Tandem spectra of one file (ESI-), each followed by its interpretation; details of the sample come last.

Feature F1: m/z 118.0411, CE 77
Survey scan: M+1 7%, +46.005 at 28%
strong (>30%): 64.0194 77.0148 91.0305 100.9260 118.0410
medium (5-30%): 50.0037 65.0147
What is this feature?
The ion is C6H4N3-. It comes off at 19.4 min.
Annotated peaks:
- m/z 118.0410 C6H4N3- precursor
- m/z 91.0305 C5H3N2- (HCN lost)
- m/z 77.0148 C4HN2- (C2H3N lost)
- m/z 65.0147 C3HN2- (C3H3N lost)
- m/z 64.0194 C4H2N- (C2H2N2 lost)
- m/z 50.0037 C3N- (C3H4N2 lost)

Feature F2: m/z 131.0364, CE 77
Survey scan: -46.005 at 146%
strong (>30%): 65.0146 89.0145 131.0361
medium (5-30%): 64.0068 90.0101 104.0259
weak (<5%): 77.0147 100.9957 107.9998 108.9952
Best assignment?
The ion is C6H3N4-. It comes off at 19.4 min.
Annotated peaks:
- m/z 131.0361 C6H3N4- precursor
- m/z 90.0101 C4N3- (C2H3N lost)
- m/z 77.0147 C4HN2- (C2H2N2 lost)
- m/z 65.0146 C3HN2- (C3H2N2 lost)
- m/z 64.0068 C3N2-•

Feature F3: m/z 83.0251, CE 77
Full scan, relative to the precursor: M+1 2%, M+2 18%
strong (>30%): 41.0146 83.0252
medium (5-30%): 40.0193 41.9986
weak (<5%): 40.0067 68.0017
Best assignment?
Likely formula C3H4N2O ([M-H]-, ion C3H3N2O-). It comes off at 19.4 min.
Possible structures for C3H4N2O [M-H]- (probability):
- N-cyanoacetamide, CC(=O)NC#N 31%
- other 69%
Annotated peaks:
- m/z 83.0252 C3H3N2O- precursor
- m/z 68.0017 C2N2O-•
- m/z 41.9986 CNO- (C2H3N lost)
- m/z 40.0193 C2H2N- (HNCO lost)

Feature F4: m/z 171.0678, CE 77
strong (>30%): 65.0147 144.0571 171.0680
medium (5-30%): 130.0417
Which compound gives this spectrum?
Likely formula C9H8N4 ([M-H]-, ion C9H7N4-). It comes off at 19.4 min.
Possible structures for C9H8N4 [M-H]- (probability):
- 2,2-dimethylpropane-1,1,3,3-tetracarbonitrile, CC(C)(C(C#N)C#N)C(C#N)C#N 15%
- 2-ethylpropane-1,1,3,3-tetracarbonitrile, CCC(C(C#N)C#N)C(C#N)C#N 15%
- other 70%
Annotated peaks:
- m/z 171.0680 C9H7N4- precursor
- m/z 144.0571 C8H6N3- (HCN lost)
- m/z 130.0417 C7H4N3- (C2H3N lost)
- m/z 65.0147 C3HN2-

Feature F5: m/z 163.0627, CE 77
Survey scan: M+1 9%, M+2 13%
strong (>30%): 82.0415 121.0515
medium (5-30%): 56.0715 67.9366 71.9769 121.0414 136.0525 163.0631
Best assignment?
Likely formula C7H8N4O ([M-H]-, ion C7H7N4O-). It comes off at 19.4 min.
Possible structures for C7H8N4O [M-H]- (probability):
- 2,5-dimethyl-1H-[1,2,4]triazolo[1,5-a]pyrimidin-7-one, Cc1cc(=O)n2[nH]c(C)nc2n1 7%
- N-(4-cyano-1-methylpyrazol-5-yl)acetamide, CC(=O)Nc1c(C#N)cnn1C 4%
- CC(=O)Nc1cc(C)nn1C#N (in silico) 3%
- other 86%
Annotated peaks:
- m/z 163.0631 C7H7N4O- precursor
- m/z 136.0525 C6H6N3O- (HCN lost)
- m/z 121.0515 C5H5N4- (C2H2O lost)
- m/z 121.0414 C6H5N2O- (CH2N2 lost)
- m/z 82.0415 C3H4N3- (C4H3NO lost)

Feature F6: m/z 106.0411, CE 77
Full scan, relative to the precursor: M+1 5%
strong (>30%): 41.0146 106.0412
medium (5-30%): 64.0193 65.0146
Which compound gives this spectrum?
Likely formula C5H5N3 ([M-H]-, ion C5H4N3-). It comes off at 19.4 min.
Possible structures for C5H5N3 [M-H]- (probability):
- 5-ethynyl-1H-imidazol-2-amine, C#Cc1cnc(N)[nH]1 10%
- CC(CC#N)=NC#N (in silico) 4%
- other 86%
Annotated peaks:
- m/z 106.0412 C5H4N3- precursor
- m/z 65.0146 C3HN2- (C2H3N lost)
- m/z 64.0193 C4H2N- (CH2N2 lost)

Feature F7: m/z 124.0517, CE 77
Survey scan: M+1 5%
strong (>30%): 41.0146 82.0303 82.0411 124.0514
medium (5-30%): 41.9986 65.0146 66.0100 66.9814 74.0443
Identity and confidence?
The ion is C5H6N3O-. It comes off at 19.4 min.
Annotated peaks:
- m/z 124.0514 C5H6N3O- precursor
- m/z 82.0411 C3H4N3- (C2H2O lost)
- m/z 82.0303 C4H4NO- (CH2N2 lost)
- m/z 65.0146 C3HN2- (C2H5NO lost)
- m/z 41.9986 CNO- (C4H6N2 lost)

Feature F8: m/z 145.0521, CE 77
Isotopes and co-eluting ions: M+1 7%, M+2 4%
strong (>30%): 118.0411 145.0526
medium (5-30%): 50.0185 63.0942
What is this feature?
Likely formula C7H6N4 ([M-H]-, ion C7H5N4-). It comes off at 19.4 min.
Annotated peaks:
- m/z 145.0526 C7H5N4- precursor
- m/z 118.0411 C6H4N3- (HCN lost)

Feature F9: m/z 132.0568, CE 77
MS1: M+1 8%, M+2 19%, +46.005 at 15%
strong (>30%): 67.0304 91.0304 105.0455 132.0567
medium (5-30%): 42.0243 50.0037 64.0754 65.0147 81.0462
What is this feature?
The ion is C7H6N3-. It comes off at 19.4 min.
Annotated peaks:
- m/z 132.0567 C7H6N3- precursor
- m/z 105.0455 C6H5N2- (HCN lost)
- m/z 91.0304 C5H3N2- (C2H3N lost)
- m/z 67.0304 C3H3N2- (C4H3N lost)
- m/z 65.0147 C3HN2- (C4H5N lost)
- m/z 50.0037 C3N- (C4H6N2 lost)

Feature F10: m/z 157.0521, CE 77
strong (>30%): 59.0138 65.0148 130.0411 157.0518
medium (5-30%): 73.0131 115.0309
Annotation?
Likely formula C8H6N4 ([M-H]-, ion C8H5N4-). It comes off at 19.4 min.
Possible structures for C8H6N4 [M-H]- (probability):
- [3-(cyanoamino)phenyl]cyanamide, N#CNc1cccc(NC#N)c1 6%
- [2-(cyanoamino)phenyl]cyanamide, N#CNc1ccccc1NC#N 6%
- quinoxaline-2,3-diimine, N=C1N=c2ccccc2=NC1=N 5%
- [4-(cyanoamino)phenyl]cyanamide, N#CNc1ccc(NC#N)cc1 4%
- other 79%
Annotated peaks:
- m/z 157.0518 C8H5N4- precursor
- m/z 130.0411 C7H4N3- (HCN lost)
- m/z 65.0148 C3HN2- (C5H4N2 lost)

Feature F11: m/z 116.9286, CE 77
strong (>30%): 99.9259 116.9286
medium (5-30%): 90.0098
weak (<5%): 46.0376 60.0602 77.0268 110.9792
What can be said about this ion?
Unknown. It comes off at 19.5 min.

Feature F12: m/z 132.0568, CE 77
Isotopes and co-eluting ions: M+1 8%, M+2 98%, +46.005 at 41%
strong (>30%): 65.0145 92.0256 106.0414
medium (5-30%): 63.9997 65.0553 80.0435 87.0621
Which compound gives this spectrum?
The ion is C7H6N3-. It comes off at 19.5 min.
Annotated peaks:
- m/z 106.0414 C5H4N3- (C2H2 lost)
- m/z 92.0256 C4H2N3- (C3H4 lost)
- m/z 65.0145 C3HN2- (C4H5N lost)

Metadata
Organism: Escherichia coli
Mass spectrometer: Thermo Orbitrap Exploris 240
Material: bacterial cell pellet
Strain: clinical isolate
Time: 4 h
Dose: 4x MIC
Data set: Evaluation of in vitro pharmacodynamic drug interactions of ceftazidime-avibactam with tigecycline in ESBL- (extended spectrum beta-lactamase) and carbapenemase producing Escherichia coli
